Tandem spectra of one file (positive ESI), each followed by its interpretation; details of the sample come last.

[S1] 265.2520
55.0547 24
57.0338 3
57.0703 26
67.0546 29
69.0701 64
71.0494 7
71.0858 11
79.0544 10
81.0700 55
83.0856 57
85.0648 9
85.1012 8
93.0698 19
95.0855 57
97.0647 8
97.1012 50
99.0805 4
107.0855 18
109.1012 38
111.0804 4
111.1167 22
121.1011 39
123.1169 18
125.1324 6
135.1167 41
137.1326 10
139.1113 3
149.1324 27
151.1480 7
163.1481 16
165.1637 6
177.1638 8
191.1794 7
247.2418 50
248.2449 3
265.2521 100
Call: FA 18:1, C18H34O2, [M+H-H2O]+ (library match). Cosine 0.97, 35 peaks. RT 414 s.
Peaks: 55.0547 C4H7+ | 57.0338 C3H5O+ | 57.0703 C4H9+ | 67.0546 C5H7+ (loss of C13H26O) | 69.0701 C5H9+ (loss of C13H24O) | 71.0494 C4H7O+ (loss of C14H26) | 71.0858 C5H11+ (loss of C13H22O) | 79.0544 C6H7+ (loss of C12H26O) | 81.0700 C6H9+ (loss of C12H24O) | 83.0856 C6H11+ (loss of C12H22O) | 85.0648 C5H9O+ (loss of C13H24) | 85.1012 C6H13+ (loss of C12H20O) | 93.0698 C7H9+ (loss of C11H24O) | 95.0855 C7H11+ (loss of C11H22O) | 97.0647 C6H9O+ (loss of C12H24) | 97.1012 C7H13+ (loss of C11H20O) | 99.0805 C6H11O+ (loss of C12H22) | 107.0855 C8H11+ (loss of C10H22O) | 109.1012 C8H13+ (loss of C10H20O) | 111.0804 C7H11O+ (loss of C11H22) | 111.1167 C8H15+ (loss of C10H18O) | 121.1011 C9H13+ (loss of C9H20O) | 123.1169 C9H15+ (loss of C9H18O) | 125.1324 C9H17+ (loss of C9H16O) | 135.1167 C10H15+ (loss of C8H18O) | 137.1326 C10H17+ (loss of C8H16O) | 139.1113 C9H15O+ (loss of C9H18) | 149.1324 C11H17+ (loss of C7H16O) | 151.1480 C11H19+ (loss of C7H14O) | 163.1481 C12H19+ (loss of C6H14O) | 165.1637 C12H21+ (loss of C6H12O) | 177.1638 C13H21+ (loss of C5H12O) | 191.1794 C14H23+ (loss of C4H10O) | 247.2418 C18H31+ (loss of H2O) | 265.2521 C18H33O+ (precursor)

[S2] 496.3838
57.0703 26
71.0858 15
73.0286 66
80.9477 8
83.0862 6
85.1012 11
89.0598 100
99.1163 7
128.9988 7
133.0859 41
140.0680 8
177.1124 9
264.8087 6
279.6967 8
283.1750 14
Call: Ion C25H54NO8+, likely [M+NH4]+ of C25H50O8; structure open. Likely class: Carboxylic acids and derivatives. RT 455 s.
Peaks: 57.0703 C4H9+ | 71.0858 C5H11+ | 73.0286 C3H5O2+ | 83.0862 C6H11+ | 85.1012 C6H13+ | 89.0598 C4H9O2+ | 99.1163 C7H15+ | 133.0859 C6H13O3+ | 177.1124 C8H17O4+ | 283.1750 C12H27O7+
Structure candidates for C25H50O8 [M+NH4]+, most likely first: CCCCCCCCCCCCOCCOCCOCCOCCOCCOCCOC=O (in silico) (0.18) | none of these (0.82)

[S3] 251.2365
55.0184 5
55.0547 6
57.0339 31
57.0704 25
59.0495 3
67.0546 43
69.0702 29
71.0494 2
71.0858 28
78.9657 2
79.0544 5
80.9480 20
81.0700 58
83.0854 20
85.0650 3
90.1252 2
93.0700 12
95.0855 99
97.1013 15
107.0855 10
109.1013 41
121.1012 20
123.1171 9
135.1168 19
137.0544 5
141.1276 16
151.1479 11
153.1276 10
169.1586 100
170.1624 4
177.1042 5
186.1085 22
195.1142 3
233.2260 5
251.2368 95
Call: The ion is C17H31O+. Likely class: Organooxygen compounds. RT 409 s.
Peaks: 55.0184 C3H3O+ (loss of C14H28) | 55.0547 C4H7+ (loss of C13H24O) | 57.0339 C3H5O+ (loss of C14H26) | 57.0704 C4H9+ (loss of C13H22O) | 67.0546 C5H7+ (loss of C12H24O) | 69.0702 C5H9+ (loss of C12H22O) | 71.0858 C5H11+ (loss of C12H20O) | 79.0544 C6H7+ (loss of C11H24O) | 81.0700 C6H9+ (loss of C11H22O) | 83.0854 C6H11+ (loss of C11H20O) | 93.0700 C7H9+ (loss of C10H22O) | 95.0855 C7H11+ (loss of C10H20O) | 97.1013 C7H13+ (loss of C10H18O) | 107.0855 C8H11+ (loss of C9H20O) | 109.1013 C8H13+ (loss of C9H18O) | 121.1012 C9H13+ (loss of C8H18O) | 123.1171 C9H15+ (loss of C8H16O) | 135.1168 C10H15+ (loss of C7H16O) | 141.1276 C9H17O+ (loss of C8H14) | 151.1479 C11H19+ (loss of C6H12O) | 153.1276 C10H17O+ (loss of C7H14) | 169.1586 C11H21O+ (loss of C6H10) | 233.2260 C17H29+ (loss of H2O) | 251.2368 C17H31O+ (precursor)

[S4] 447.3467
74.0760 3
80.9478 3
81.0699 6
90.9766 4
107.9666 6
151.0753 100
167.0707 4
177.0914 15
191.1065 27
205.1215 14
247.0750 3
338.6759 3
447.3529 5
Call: Ion C28H47O4+, likely [M+H]+ of C28H46O4; structure open. RT 404 s.
Peaks: 81.0699 C6H9+ | 151.0753 C9H11O2+ | 167.0707 C9H11O3+ | 177.0914 C11H13O2+ | 191.1065 C12H15O2+ | 205.1215 C13H17O2+
Structure candidates for C28H46O4 [M+H]+, most likely first: 13'-Carboxy-gamma-tocopherol, Cc1c(O)cc2c(c1C)OC(C)(CCCC(C)CCCC(C)CCCC(C)C(=O)O)CC2 (0.53) | CC1=C(C)C(=O)C(CCC(C)CCCC(C)CCCC(C)CCCC(C)C(=O)O)=CC1=O (0.11) | COc1cc(C)c2c(c1)CCC(C)(CCCC(C)CCCC(C)CCCC(C)C(=O)O)O2 (0.03) | none of these (0.33)

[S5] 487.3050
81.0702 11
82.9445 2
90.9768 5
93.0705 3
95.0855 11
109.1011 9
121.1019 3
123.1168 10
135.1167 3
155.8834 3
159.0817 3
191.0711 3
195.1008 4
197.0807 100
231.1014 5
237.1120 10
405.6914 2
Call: The ion is C29H43O6+. Likely class: Prenol lipids. RT 459 s.
Peaks: 81.0702 C6H9+ | 95.0855 C7H11+ | 109.1011 C8H13+ | 123.1168 C9H15+ | 197.0807 C10H13O4+ | 231.1014 C14H15O3+ | 237.1120 C13H17O4+

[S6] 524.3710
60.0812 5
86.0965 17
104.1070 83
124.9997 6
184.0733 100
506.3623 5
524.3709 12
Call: Lipid: LPC 18:0 (C26H54NO7P, [M+H]+). RT 413 s.
Peaks: 60.0812 C3H10N+ | 86.0965 C5H12N+ | 104.1070 C5H14NO+ | 124.9997 C2H6O4P+ | 184.0733 C5H15NO4P+ | 506.3623 C26H53NO6P+ (loss of H2O) | 524.3709 C26H55NO7P+ (precursor)

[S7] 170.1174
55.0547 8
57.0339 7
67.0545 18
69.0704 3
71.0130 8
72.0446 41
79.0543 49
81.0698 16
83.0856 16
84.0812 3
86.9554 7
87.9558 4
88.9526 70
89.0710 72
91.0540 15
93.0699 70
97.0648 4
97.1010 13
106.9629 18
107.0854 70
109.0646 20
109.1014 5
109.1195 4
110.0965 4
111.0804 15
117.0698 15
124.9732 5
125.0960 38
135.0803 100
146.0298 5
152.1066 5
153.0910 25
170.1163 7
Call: The ion is C9H16NO2+. RT 419 s.
Peaks: 55.0547 C4H7+ (loss of C5H9NO2) | 57.0339 C3H5O+ (loss of C6H11NO) | 67.0545 C5H7+ (loss of C4H9NO2) | 71.0130 C3H3O2+ (loss of C6H13N) | 72.0446 C3H6NO+ (loss of C6H10O) | 79.0543 C6H7+ (loss of C3H9NO2) | 81.0698 C6H9+ (loss of C3H7NO2) | 83.0856 C6H11+ (loss of C3H5NO2) | 91.0540 C7H7+ (loss of C2H9NO2) | 93.0699 C7H9+ (loss of C2H7NO2) | 97.1010 C7H13+ (loss of C2H3NO2) | 107.0854 C8H11+ (loss of CH5NO2) | 109.0646 C7H9O+ (loss of C2H7NO) | 109.1014 C8H13+ (loss of CH3NO2) | 110.0965 C7H12N+ (loss of C2H4O2) | 111.0804 C7H11O+ (loss of C2H5NO) | 117.0698 C9H9+ (loss of 2 H2O + NH3) | 125.0960 C8H13O+ (loss of CH3NO) | 135.0803 C9H11O+ (loss of H2O + NH3) | 152.1066 C9H14NO+ (loss of H2O) | 153.0910 C9H13O2+ (loss of NH3) | 170.1163 C9H16NO2+ (precursor)

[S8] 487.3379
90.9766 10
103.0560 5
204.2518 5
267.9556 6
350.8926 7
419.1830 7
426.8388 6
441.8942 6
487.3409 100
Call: No confident match or formula. RT 426 s.

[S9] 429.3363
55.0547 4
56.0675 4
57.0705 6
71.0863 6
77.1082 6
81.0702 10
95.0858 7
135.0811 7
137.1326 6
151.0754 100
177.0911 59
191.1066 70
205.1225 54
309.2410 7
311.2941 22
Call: The ion is C28H45O3+. Likely class: Prenol lipids. RT 404 s.
Peaks: 55.0547 C4H7+ | 57.0705 C4H9+ | 71.0863 C5H11+ | 81.0702 C6H9+ | 95.0858 C7H11+ | 135.0811 C9H11O+ | 137.1326 C10H17+ | 151.0754 C9H11O2+ | 177.0911 C11H13O2+ | 191.1066 C12H15O2+ | 205.1225 C13H17O2+ | 309.2410 C19H33O3+ (loss of C9H12) | 311.2941 C20H39O2+ (loss of C8H6O)

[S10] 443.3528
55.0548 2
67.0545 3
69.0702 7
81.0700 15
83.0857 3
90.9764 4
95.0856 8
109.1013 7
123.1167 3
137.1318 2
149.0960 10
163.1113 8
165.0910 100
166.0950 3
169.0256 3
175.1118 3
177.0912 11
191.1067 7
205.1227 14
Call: The ion is C29H47O3+. Likely class: Prenol lipids. RT 424 s.
Peaks: 69.0702 C5H9+ | 81.0700 C6H9+ | 95.0856 C7H11+ | 109.1013 C8H13+ | 149.0960 C10H13O+ | 163.1113 C11H15O+ | 165.0910 C10H13O2+ | 177.0912 C11H13O2+ | 191.1067 C12H15O2+ | 205.1227 C13H17O2+

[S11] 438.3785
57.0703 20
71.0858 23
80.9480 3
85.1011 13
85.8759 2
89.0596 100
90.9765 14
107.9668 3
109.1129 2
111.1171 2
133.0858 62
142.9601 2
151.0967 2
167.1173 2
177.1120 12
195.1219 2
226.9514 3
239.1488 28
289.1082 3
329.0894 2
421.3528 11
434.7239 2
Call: Ion C23H52NO6+, likely [M+NH4]+ of C23H48O6; structure open. Likely class: Organooxygen compounds. RT 446 s.
Peaks: 57.0703 C4H9+ | 71.0858 C5H11+ | 85.1011 C6H13+ | 239.1488 C10H23O6+ (loss of C13H29N) | 421.3528 C23H49O6+ (loss of NH3)
Structure candidates for C23H48O6 [M+NH4]+, most likely first: 2-[2-[2-[2-(2-tridecoxyethoxy)ethoxy]ethoxy]ethoxy]ethanol, CCCCCCCCCCCCCOCCOCCOCCOCCOCCO (0.30) | none of these (0.70)

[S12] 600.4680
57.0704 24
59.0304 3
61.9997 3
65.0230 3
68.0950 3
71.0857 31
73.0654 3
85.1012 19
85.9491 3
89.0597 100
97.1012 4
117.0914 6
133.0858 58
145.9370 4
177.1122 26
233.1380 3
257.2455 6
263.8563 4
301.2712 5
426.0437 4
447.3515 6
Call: Putatively Polidocanol (C30H62O10, [M+NH4]+): CCCCCCCCCCCCOCCOCCOCCOCCOCCOCCOCCOCCOCCO Chain isomers are possible. Belongs to Organic oxygen compounds / Organooxygen compounds. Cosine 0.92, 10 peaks. RT 419 s.
Peaks: 57.0704 C4H9+ | 71.0857 C5H11+ | 73.0654 C4H9O+ | 85.1012 C6H13+ | 89.0597 C4H9O2+ | 117.0914 C6H13O2+ | 133.0858 C6H13O3+ | 177.1122 C8H17O4+

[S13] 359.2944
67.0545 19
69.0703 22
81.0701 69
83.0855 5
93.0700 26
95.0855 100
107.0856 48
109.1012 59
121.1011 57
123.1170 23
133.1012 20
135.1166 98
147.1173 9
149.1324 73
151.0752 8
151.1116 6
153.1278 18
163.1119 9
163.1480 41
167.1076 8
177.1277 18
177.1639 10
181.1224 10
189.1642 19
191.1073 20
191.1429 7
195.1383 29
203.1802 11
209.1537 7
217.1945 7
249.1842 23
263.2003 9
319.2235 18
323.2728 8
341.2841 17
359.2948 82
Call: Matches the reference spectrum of Lithocholic acid. Formula C24H40O3, ion [M+H-H2O]+, structure CC(CCC(=O)O)C1CCC2C3CCC4CC(O)CCC4(C)C3CCC12C. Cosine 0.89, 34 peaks. RT 403 s.
Peaks: 67.0545 C5H7+ | 69.0703 C5H9+ | 81.0701 C6H9+ | 83.0855 C6H11+ | 93.0700 C7H9+ | 95.0855 C7H11+ | 107.0856 C8H11+ | 109.1012 C8H13+ | 121.1011 C9H13+ | 123.1170 C9H15+ | 133.1012 C10H13+ | 135.1166 C10H15+ | 147.1173 C11H15+ | 149.1324 C11H17+ | 163.1119 C11H15O+ (loss of C13H24O) | 163.1480 C12H19+ (loss of C12H20O2) | 167.1076 C10H15O2+ (loss of C14H24) | 177.1277 C12H17O+ (loss of C12H22O) | 177.1639 C13H21+ (loss of C11H18O2) | 181.1224 C11H17O2+ (loss of C13H22) | 189.1642 C14H21+ (loss of C10H18O2) | 191.1429 C13H19O+ (loss of C11H20O) | 195.1383 C12H19O2+ (loss of C12H20) | 203.1802 C15H23+ (loss of C9H16O2) | 209.1537 C13H21O2+ (loss of C11H18) | 217.1945 C16H25+ (loss of C8H14O2) | 249.1842 C16H25O2+ (loss of C8H14) | 263.2003 C17H27O2+ (loss of C7H12) | 341.2841 C24H37O+ (loss of H2O) | 359.2948 C24H39O2+ (precursor)

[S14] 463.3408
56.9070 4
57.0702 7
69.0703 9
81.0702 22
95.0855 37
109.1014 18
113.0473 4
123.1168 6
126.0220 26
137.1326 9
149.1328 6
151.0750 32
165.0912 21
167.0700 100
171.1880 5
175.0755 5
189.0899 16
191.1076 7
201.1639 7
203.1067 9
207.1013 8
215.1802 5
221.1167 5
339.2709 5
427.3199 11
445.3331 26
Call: The ion is C28H47O5+. RT 429 s.
Peaks: 57.0702 C4H9+ | 69.0703 C5H9+ | 81.0702 C6H9+ | 95.0855 C7H11+ | 109.1014 C8H13+ | 123.1168 C9H15+ | 137.1326 C10H17+ | 149.1328 C11H17+ | 151.0750 C9H11O2+ | 165.0912 C10H13O2+ | 167.0700 C9H11O3+ | 175.0755 C11H11O2+ | 191.1076 C12H15O2+ | 201.1639 C15H21+ | 203.1067 C13H15O2+ | 207.1013 C12H15O3+ | 215.1802 C16H23+ | 221.1167 C13H17O3+ | 427.3199 C28H43O3+ (loss of 2 H2O) | 445.3331 C28H45O4+ (loss of H2O)

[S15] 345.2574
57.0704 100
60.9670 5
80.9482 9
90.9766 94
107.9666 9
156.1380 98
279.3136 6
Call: No confident match or formula. RT 454 s.

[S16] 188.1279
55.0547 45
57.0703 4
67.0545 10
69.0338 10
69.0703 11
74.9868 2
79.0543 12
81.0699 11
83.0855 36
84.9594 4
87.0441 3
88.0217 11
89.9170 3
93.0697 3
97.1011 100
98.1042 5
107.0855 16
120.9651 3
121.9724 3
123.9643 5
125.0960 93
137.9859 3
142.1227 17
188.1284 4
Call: Ion C9H18NO3+, likely [M+H]+ of C9H17NO3; structure open. RT 425 s.
Peaks: 55.0547 C4H7+ (loss of C5H11NO3) | 67.0545 C5H7+ (loss of C4H11NO3) | 69.0338 C4H5O+ (loss of C5H13NO2) | 69.0703 C5H9+ (loss of C4H9NO3) | 79.0543 C6H7+ (loss of C3H11NO3) | 81.0699 C6H9+ (loss of C3H9NO3) | 83.0855 C6H11+ (loss of C3H7NO3) | 97.1011 C7H13+ (loss of C2H5NO3) | 107.0855 C8H11+ (loss of CH7NO3) | 125.0960 C8H13O+ (loss of CH5NO2) | 142.1227 C8H16NO+ (loss of CH2O2) | 188.1284 C9H18NO3+ (precursor)

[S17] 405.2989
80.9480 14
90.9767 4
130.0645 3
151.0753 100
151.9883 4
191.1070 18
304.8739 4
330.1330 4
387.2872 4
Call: The ion is C25H41O4+. RT 439 s.
Peaks: 151.0753 C9H11O2+ | 191.1070 C12H15O2+
Structure candidates for C25H40O4 [M+H]+, most likely first: 11'-Carboxy-gamma-chromanol, Cc1c(O)cc2c(c1C)OC(C)(CCCC(C)CCCC(C)CCC(=O)O)CC2 (0.21) | none of these (0.79)

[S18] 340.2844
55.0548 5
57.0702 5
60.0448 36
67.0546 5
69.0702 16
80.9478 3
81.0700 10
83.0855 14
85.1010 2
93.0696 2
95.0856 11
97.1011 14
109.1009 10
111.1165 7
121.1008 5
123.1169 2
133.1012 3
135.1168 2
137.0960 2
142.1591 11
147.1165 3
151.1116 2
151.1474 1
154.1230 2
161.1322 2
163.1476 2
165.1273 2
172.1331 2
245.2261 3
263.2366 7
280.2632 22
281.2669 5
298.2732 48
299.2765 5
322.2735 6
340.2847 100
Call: Ion C20H38NO3+, likely [M+H]+ of C20H37NO3; structure open. RT 430 s.
Peaks: 55.0548 C4H7+ | 57.0702 C4H9+ | 60.0448 C2H6NO+ | 67.0546 C5H7+ | 69.0702 C5H9+ | 81.0700 C6H9+ | 83.0855 C6H11+ | 95.0856 C7H11+ | 97.1011 C7H13+ | 109.1009 C8H13+ | 111.1165 C8H15+ | 121.1008 C9H13+ | 123.1169 C9H15+ | 133.1012 C10H13+ | 135.1168 C10H15+ | 137.0960 C9H13O+ | 142.1591 C9H20N+ (loss of C11H18O3) | 147.1165 C11H15+ (loss of C9H23NO3) | 154.1230 C9H16NO+ (loss of C11H22O2) | 161.1322 C12H17+ (loss of C8H21NO3) | 245.2261 C18H29+ (loss of C2H9NO3) | 263.2366 C18H31O+ (loss of C2H7NO2) | 280.2632 C18H34NO+ (loss of C2H4O2) | 298.2732 C18H36NO2+ (loss of C2H2O) | 322.2735 C20H36NO2+ (loss of H2O) | 340.2847 C20H38NO3+ (precursor)

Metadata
Species: Mus musculus
Mass spectrometer: Q Exactive
Preparation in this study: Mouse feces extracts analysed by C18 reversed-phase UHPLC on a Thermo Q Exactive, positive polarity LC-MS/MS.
Material: feces
Medium: high-fat diet
Dataset: SEED - Fpr1
Accession: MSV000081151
